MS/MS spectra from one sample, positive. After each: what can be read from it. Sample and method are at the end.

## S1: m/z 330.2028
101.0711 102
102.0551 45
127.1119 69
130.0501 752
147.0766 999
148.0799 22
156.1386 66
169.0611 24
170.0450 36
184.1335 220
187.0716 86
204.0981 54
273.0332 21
Ion C15H28N3O5+, likely [M+H]+ of C15H27N3O5; structure open. Likely class: Carboxylic acids and derivatives. Retention 3.8 min.
Fragment ions: 101.0711 C4H9N2O+ | 102.0551 C4H8NO2+ | 127.1119 C8H15O+ | 130.0501 C5H8NO3+ | 147.0766 C5H11N2O3+ | 156.1386 C9H18NO+ | 184.1335 C10H18NO2+ | 187.0716 C7H11N2O4+ | 204.0981 C7H14N3O4+
Possible structures for C15H27N3O5 [M+H]+ (probability): 0.24 CCCCCCCC(=O)NCC(=O)NC(CCC(N)=O)C(=O)O (in silico) | 0.76 not listed

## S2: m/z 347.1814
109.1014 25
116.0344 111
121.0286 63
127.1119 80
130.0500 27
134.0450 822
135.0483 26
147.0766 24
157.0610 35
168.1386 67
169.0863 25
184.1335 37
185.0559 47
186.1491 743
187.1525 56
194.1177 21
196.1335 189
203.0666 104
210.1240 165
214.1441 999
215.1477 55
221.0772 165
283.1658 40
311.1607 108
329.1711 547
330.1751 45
Ion C15H27N2O7+, likely [M+H]+ of C15H26N2O7; structure open. Likely class: Carboxylic acids and derivatives. Retention 3.8 min.
Fragment ions: 116.0344 C4H6NO3+ | 121.0286 C7H5O2+ | 127.1119 C8H15O+ | 134.0450 C4H8NO4+ | 168.1386 C10H18NO+ | 185.0559 C7H9N2O4+ | 186.1491 C10H20NO2+ | 196.1335 C11H18NO2+ | 203.0666 C7H11N2O5+ | 210.1240 C12H18O3+• | 214.1441 C11H20NO3+ | 221.0772 C7H13N2O6+ | 311.1607 C15H23N2O5+ | 329.1711 C15H25N2O6+
Possible structures for C15H26N2O7 [M+H]+ (probability): 0.23 CCCCCCCC(=O)NC(CO)C(=O)NC(CC(=O)O)C(=O)O (in silico) | 0.77 not listed

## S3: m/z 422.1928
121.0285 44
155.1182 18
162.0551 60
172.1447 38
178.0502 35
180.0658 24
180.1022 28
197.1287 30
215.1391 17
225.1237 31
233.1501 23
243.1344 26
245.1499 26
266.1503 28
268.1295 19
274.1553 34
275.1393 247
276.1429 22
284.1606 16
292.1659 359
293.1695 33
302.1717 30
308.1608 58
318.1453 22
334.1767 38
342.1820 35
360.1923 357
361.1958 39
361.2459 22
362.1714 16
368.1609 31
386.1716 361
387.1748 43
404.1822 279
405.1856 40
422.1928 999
Ion C20H28N3O7+, likely [M+H]+ of C20H27N3O7; structure open. Likely class: Carboxylic acids and derivatives. Retention 3.8 min.
Fragment ions: 121.0285 C7H5O2+ | 155.1182 C8H15N2O+ | 162.0551 C9H8NO2+ | 172.1447 C8H18N3O+ | 178.0502 C9H8NO3+ | 180.0658 C9H10NO3+ | 180.1022 C10H14NO2+ | 197.1287 C10H17N2O2+ | 215.1391 C10H19N2O3+ | 225.1237 C11H17N2O3+ | 233.1501 C10H21N2O4+ | 243.1344 C11H19N2O4+ | 245.1499 C11H21N2O4+ | 266.1503 C13H20N3O3+ | 268.1295 C12H18N3O4+ | 274.1553 C15H20N3O2+ | 275.1393 C15H19N2O3+ | 284.1606 C13H22N3O4+ | 292.1659 C15H22N3O3+ | 302.1717 C13H24N3O5+ | 308.1608 C15H22N3O4+ | 318.1453 C16H20N3O4+ | 334.1767 C17H24N3O4+ | 342.1820 C19H24N3O3+ | 360.1923 C19H26N3O4+ | 362.1714 C18H24N3O5+ | 368.1609 C20H22N3O4+ | 386.1716 C20H24N3O5+ | 404.1822 C20H26N3O6+ | 422.1928 C20H28N3O7+ precursor

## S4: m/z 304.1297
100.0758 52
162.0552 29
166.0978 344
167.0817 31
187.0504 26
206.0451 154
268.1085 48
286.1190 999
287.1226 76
Best ion formula, uncertain: C15H18N3O4+. Retention 4.1 min.
Fragment ions: 100.0758 C5H10NO+ | 166.0978 C8H12N3O+ | 206.0451 C10H8NO4+ | 268.1085 C15H14N3O2+ | 286.1190 C15H16N3O3+

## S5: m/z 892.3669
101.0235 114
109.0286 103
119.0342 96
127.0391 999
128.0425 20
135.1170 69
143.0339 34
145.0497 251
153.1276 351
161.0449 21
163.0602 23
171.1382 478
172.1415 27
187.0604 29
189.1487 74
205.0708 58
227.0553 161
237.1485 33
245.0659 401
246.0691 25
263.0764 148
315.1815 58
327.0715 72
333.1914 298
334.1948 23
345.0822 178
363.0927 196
Ion C36H62NO24+, likely [M+NH4]+ of C36H58O24; structure open. Retention 4.1 min.
Fragment ions: 101.0235 C4H5O3+ | 109.0286 C6H5O2+ | 119.0342 C4H7O4+ | 127.0391 C6H7O3+ | 135.1170 C10H15+ | 145.0497 C6H9O4+ | 153.1276 C10H17O+ | 171.1382 C10H19O2+ | 189.1487 C10H21O3+ | 205.0708 C8H13O6+ | 227.0553 C10H11O6+ | 245.0659 C10H13O7+ | 263.0764 C10H15O8+ | 315.1815 C16H27O6+ | 327.0715 C14H15O9+ | 333.1914 C16H29O7+ | 345.0822 C14H17O10+ | 363.0927 C14H19O11+

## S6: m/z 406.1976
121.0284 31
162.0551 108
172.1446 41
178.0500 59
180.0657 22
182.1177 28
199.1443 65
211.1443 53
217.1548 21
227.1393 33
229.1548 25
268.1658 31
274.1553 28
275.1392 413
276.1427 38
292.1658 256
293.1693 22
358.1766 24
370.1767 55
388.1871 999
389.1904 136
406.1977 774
Ion C20H28N3O6+, likely [M+H]+ of C20H27N3O6; structure open. Retention 4.2 min.
Fragment ions: 162.0551 C9H8NO2+ | 172.1446 C8H18N3O+ | 178.0500 C9H8NO3+ | 199.1443 C10H19N2O2+ | 211.1443 C11H19N2O2+ | 275.1392 C15H19N2O3+ | 292.1658 C15H22N3O3+ | 370.1767 C20H24N3O4+ | 388.1871 C20H26N3O5+ | 406.1977 C20H28N3O6+ precursor

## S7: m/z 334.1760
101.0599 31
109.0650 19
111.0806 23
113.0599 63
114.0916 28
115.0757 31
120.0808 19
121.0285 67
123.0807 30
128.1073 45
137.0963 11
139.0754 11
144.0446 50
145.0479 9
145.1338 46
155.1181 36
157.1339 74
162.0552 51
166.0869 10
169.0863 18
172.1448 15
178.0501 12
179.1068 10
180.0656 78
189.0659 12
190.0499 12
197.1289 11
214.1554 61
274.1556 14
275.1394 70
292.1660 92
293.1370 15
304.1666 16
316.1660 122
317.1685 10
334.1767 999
Ion C17H24N3O4+, likely [M+H]+ of C17H23N3O4; structure open. Retention 4.2 min.
Fragment ions: 101.0599 C5H9O2+ | 109.0650 C7H9O+ | 111.0806 C7H11O+ | 113.0599 C6H9O2+ | 114.0916 C6H12NO+ | 115.0757 C6H11O2+ | 120.0808 C8H10N+ | 121.0285 C7H5O2+ | 123.0807 C8H11O+ | 128.1073 C7H14NO+ | 137.0963 C9H13O+ | 139.0754 C8H11O2+ | 144.0446 C9H6NO+ | 145.1338 C7H17N2O+ | 155.1181 C8H15N2O+ | 157.1339 C8H17N2O+ | 162.0552 C9H8NO2+ | 166.0869 C9H12NO2+ | 169.0863 C9H13O3+ | 172.1448 C8H18N3O+ | 178.0501 C9H8NO3+ | 179.1068 C11H15O2+ | 180.0656 C9H10NO3+ | 189.0659 C10H9N2O2+ | 190.0499 C10H8NO3+ | 197.1289 C10H17N2O2+ | 214.1554 C10H20N3O2+ | 274.1556 C15H20N3O2+ | 275.1394 C15H19N2O3+ | 292.1660 C15H22N3O3+ | 293.1370 C14H19N3O4+• | 304.1666 C16H22N3O3+ | 316.1660 C17H22N3O3+ | 334.1767 C17H24N3O4+ precursor
Possible structures for C17H23N3O4 [M+H]+ (probability): 0.10 CC(=O)NCCCCCNC(=O)C1COC(c2ccccc2O)=N1 (in silico) | 0.90 not listed

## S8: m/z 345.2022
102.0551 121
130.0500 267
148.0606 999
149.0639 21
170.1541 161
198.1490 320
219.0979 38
Ion C16H29N2O6+, likely [M+H]+ of C16H28N2O6; structure open. Retention 4.3 min.
Fragment ions: 102.0551 C4H8NO2+ | 130.0500 C5H8NO3+ | 148.0606 C5H10NO4+ | 170.1541 C10H20NO+ | 198.1490 C11H20NO2+
Possible structures for C16H28N2O6 [M+H]+ (probability): 0.06 CCCCCCCC(=O)NC(C)C(=O)NC(CCC(=O)O)C(=O)O (in silico) | 0.04 CCCCCC(=O)NC(C(=O)NC(CCC(=O)O)C(=O)O)C(C)C (in silico) | 0.90 not listed

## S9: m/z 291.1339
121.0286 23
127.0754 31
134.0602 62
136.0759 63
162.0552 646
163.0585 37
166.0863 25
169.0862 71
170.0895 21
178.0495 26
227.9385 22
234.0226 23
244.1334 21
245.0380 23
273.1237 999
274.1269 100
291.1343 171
Ion C15H19N2O4+, likely [M+H]+ of C15H18N2O4; structure open. Retention 4.3 min.
Fragment ions: 134.0602 C8H8NO+ | 136.0759 C8H10NO+ | 162.0552 C9H8NO2+ | 169.0862 C9H13O3+ | 273.1237 C15H17N2O3+ | 291.1343 C15H19N2O4+ precursor

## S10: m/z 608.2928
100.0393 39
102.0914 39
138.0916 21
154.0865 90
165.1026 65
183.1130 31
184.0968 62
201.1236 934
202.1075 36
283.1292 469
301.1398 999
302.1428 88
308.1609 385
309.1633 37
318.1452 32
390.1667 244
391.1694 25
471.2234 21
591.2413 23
Ion C28H42N5O10+, likely [M+H]+ of C28H41N5O10; structure open. Likely class: Carboxylic acids and derivatives. Retention 4.4 min.
Fragment ions: 154.0865 C8H12NO2+ | 165.1026 C9H13N2O+ | 184.0968 C9H14NO3+ | 201.1236 C9H17N2O3+ | 283.1292 C13H19N2O5+ | 301.1398 C13H21N2O6+ | 308.1609 C15H22N3O4+ | 390.1667 C19H24N3O6+
Possible structures for C28H41N5O10 [M+H]+ (probability): 0.11 O=C(O)CCC(=O)N(O)CCCCCNC(=O)CCC(=O)N(O)CCCCCNC(=O)C1COC(c2ccccc2O)=N1 (in silico) | 0.89 not listed

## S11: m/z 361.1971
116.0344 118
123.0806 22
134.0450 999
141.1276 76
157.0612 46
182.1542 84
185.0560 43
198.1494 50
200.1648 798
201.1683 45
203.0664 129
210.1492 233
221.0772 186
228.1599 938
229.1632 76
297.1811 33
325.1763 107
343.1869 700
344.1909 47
Ion C16H29N2O7+, likely [M+H]+ of C16H28N2O7; structure open. Likely class: Carboxylic acids and derivatives. Retention 4.5 min.
Fragment ions: 116.0344 C4H6NO3+ | 134.0450 C4H8NO4+ | 141.1276 C9H17O+ | 157.0612 C6H9N2O3+ | 182.1542 C11H20NO+ | 185.0560 C7H9N2O4+ | 198.1494 C11H20NO2+ | 200.1648 C11H22NO2+ | 203.0664 C7H11N2O5+ | 210.1492 C12H20NO2+ | 221.0772 C7H13N2O6+ | 228.1599 C12H22NO3+ | 325.1763 C16H25N2O5+ | 343.1869 C16H27N2O6+
Possible structures for C16H28N2O7 [M+H]+ (probability): 0.19 CCCCCCCCC(=O)NC(CO)C(=O)NC(CC(=O)O)C(=O)O (in silico) | 0.81 not listed

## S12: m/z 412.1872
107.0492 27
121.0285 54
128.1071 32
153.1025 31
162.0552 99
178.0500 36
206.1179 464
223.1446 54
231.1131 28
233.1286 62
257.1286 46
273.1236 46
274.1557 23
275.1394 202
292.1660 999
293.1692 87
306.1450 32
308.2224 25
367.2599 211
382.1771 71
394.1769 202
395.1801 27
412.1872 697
Ion C22H26N3O5+, likely [M+H]+ of C22H25N3O5; structure open. Retention 4.5 min.
Fragment ions: 121.0285 C7H5O2+ | 162.0552 C9H8NO2+ | 206.1179 C12H16NO2+ | 223.1446 C12H19N2O2+ | 233.1286 C13H17N2O2+ | 257.1286 C15H17N2O2+ | 273.1236 C15H17N2O3+ | 275.1394 C15H19N2O3+ | 292.1660 C15H22N3O3+ | 382.1771 C21H24N3O4+ | 394.1769 C22H24N3O4+ | 412.1872 C22H26N3O5+ precursor

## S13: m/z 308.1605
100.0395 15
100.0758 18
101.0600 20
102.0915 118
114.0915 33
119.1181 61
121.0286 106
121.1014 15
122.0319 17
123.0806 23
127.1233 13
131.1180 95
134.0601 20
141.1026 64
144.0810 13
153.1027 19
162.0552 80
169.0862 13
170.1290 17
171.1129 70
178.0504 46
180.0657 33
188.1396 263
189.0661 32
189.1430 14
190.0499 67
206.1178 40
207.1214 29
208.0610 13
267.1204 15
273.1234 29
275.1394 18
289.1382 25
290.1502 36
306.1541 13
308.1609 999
Best ion formula, uncertain: C15H22N3O4+. Retention 4.5 min.
Fragment ions: 100.0395 C4H6NO2+ | 100.0758 C5H10NO+ | 101.0600 C5H9O2+ | 102.0915 C5H12NO+ | 114.0915 C6H12NO+ | 119.1181 C5H15N2O+ | 121.0286 C7H5O2+ | 121.1014 C9H13+ | 123.0806 C8H11O+ | 127.1233 C7H15N2+ | 131.1180 C6H15N2O+ | 134.0601 C8H8NO+ | 141.1026 C7H13N2O+ | 144.0810 C10H10N+ | 153.1027 C8H13N2O+ | 162.0552 C9H8NO2+ | 169.0862 C9H13O3+ | 170.1290 C8H16N3O+ | 171.1129 C8H15N2O2+ | 178.0504 C9H8NO3+ | 180.0657 C9H10NO3+ | 188.1396 C8H18N3O2+ | 189.0661 C10H9N2O2+ | 190.0499 C10H8NO3+ | 206.1178 C12H16NO2+ | 208.0610 C10H10NO4+ | 273.1234 C15H17N2O3+ | 290.1502 C15H20N3O3+

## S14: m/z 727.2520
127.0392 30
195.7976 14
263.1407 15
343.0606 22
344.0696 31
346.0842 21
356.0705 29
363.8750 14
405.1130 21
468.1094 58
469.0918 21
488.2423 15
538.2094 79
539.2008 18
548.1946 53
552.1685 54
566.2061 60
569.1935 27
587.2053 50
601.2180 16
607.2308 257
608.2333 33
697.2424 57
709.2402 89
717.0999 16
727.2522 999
Level 4: C33H40F2N2O14 | [M+H]+. Retention 4.5 min.
Fragment ions: 263.1407 C11H20FN2O4+ | 468.1094 C21H20F2NO9+ | 569.1935 C26H31F2N2O10+ | 697.2424 C32H39F2N2O13+ | 709.2402 C33H39F2N2O13+ | 727.2522 C33H41F2N2O14+ precursor

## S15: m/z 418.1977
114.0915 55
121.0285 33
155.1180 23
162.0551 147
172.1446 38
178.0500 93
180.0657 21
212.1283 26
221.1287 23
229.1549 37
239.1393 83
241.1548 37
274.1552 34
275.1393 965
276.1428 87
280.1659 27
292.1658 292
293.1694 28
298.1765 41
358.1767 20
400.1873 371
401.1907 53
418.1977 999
Ion C21H28N3O6+, likely [M+H]+ of C21H27N3O6; structure open. Retention 4.5 min.
Fragment ions: 114.0915 C6H12NO+ | 162.0551 C9H8NO2+ | 178.0500 C9H8NO3+ | 239.1393 C12H19N2O3+ | 275.1393 C15H19N2O3+ | 292.1658 C15H22N3O3+ | 298.1765 C14H24N3O4+ | 400.1873 C21H26N3O5+ | 418.1977 C21H28N3O6+ precursor

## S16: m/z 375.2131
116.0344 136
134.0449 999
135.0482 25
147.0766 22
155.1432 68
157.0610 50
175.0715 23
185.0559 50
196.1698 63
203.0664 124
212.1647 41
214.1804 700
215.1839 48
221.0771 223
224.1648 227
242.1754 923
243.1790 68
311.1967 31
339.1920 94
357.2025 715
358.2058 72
Ion C17H31N2O7+, likely [M+H]+ of C17H30N2O7; structure open. Likely class: Carboxylic acids and derivatives. Retention 5.0 min.
Fragment ions: 116.0344 C4H6NO3+ | 134.0449 C4H8NO4+ | 155.1432 C10H19O+ | 157.0610 C6H9N2O3+ | 185.0559 C7H9N2O4+ | 196.1698 C12H22NO+ | 203.0664 C7H11N2O5+ | 212.1647 C12H22NO2+ | 214.1804 C12H24NO2+ | 221.0771 C7H13N2O6+ | 224.1648 C13H22NO2+ | 242.1754 C13H24NO3+ | 339.1920 C17H27N2O5+ | 357.2025 C17H29N2O6+
Possible structures for C17H30N2O7 [M+H]+ (probability): 0.11 CCCCCCCCCC(=O)NC(CO)C(=O)NC(CC(=O)O)C(=O)O (in silico) | 0.89 not listed

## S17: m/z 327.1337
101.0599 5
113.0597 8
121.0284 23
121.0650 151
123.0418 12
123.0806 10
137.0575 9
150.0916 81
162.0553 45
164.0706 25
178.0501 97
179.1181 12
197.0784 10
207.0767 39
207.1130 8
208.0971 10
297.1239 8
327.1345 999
Ion C18H19N2O4+, likely [M+H]+ of C18H18N2O4; structure open. Retention 5.0 min.
Fragment ions: 113.0597 C6H9O2+ | 121.0284 C7H5O2+ | 121.0650 C8H9O+ | 123.0806 C8H11O+ | 150.0916 C9H12NO+ | 162.0553 C9H8NO2+ | 164.0706 C9H10NO2+ | 178.0501 C9H8NO3+ | 179.1181 C10H15N2O+ | 207.0767 C10H11N2O3+ | 207.1130 C11H15N2O2+ | 208.0971 C11H14NO3+ | 297.1239 C17H17N2O3+ | 327.1345 C18H19N2O4+ precursor

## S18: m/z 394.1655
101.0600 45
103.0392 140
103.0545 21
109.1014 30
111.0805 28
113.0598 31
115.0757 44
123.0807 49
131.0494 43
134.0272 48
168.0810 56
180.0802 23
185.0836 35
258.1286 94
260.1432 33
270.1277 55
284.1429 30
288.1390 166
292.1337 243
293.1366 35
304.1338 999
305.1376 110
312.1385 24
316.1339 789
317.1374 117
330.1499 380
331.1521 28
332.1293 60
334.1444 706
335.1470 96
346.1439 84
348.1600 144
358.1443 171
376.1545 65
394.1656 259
Ion C23H24NO5+, likely [M+H]+ of C23H23NO5; structure open. Retention 5.1 min.
Fragment ions: 101.0600 C5H9O2+ | 103.0392 C4H7O3+ | 115.0757 C6H11O2+ | 123.0807 C8H11O+ | 131.0494 C9H7O+ | 168.0810 C12H10N+ | 258.1286 C19H16N+ | 270.1277 C20H16N+ | 288.1390 C20H18NO+ | 292.1337 C19H18NO2+ | 304.1338 C20H18NO2+ | 316.1339 C21H18NO2+ | 330.1499 C22H20NO2+ | 332.1293 C21H18NO3+ | 334.1444 C21H20NO3+ | 346.1439 C22H20NO3+ | 348.1600 C22H22NO3+ | 358.1443 C23H20NO3+ | 376.1545 C23H22NO4+ | 394.1656 C23H24NO5+ precursor

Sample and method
Source: Streptomyces sp.
Acquired on: Q Exactive
Time: 14 days
Material: culture extract
Extract: methanol
Method: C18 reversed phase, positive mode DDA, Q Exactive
Medium: ISP-2 agar
Study: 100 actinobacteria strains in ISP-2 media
